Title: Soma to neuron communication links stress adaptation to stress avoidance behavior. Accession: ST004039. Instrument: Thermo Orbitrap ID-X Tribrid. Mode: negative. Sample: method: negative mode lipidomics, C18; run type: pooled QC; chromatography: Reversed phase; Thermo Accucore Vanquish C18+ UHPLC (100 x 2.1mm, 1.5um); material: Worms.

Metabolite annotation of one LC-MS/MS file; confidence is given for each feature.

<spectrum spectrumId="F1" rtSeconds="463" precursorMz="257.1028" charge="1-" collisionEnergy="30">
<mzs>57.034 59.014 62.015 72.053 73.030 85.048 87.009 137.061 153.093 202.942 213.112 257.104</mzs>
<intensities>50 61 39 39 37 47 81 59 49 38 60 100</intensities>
<ann>"C3H5O-" "C2H3O2-" "" "" "C3H5O2-" "" "C3H3O3-" "C8H9O2-" "C9H13O2-" "" "" "precursor"</ann>
</spectrum>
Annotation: Ion formula C12H17O6-; adduct and structure open.

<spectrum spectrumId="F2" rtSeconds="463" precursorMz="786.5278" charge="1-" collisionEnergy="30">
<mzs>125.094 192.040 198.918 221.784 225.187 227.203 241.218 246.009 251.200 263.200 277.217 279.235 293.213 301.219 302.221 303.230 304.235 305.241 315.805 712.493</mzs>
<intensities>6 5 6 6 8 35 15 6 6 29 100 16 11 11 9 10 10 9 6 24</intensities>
<ann>"" "" "" "" "" "" "C15H29O2-" "" "" "" "C18H29O2-" "" "C18H29O3-" "" "" "" "" "" "" "C39H71NO8P-"</ann>
</spectrum>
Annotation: PC 32:3, C40H74NO8P, [M+CH3COO]-; phosphatidylcholine by its class-specific fragments. Sum composition; the individual chains are not resolved.

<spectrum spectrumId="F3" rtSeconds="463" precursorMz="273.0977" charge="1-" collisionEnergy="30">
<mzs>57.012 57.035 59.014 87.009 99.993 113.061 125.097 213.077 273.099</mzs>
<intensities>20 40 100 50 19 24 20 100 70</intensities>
<ann>"" "C3H5O-" "C2H3O2-" "C3H3O3-" "" "C6H9O2-" "C8H13O-" "C10H13O5-" "precursor"</ann>
</spectrum>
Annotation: Ion formula C12H17O7-; adduct and structure open.
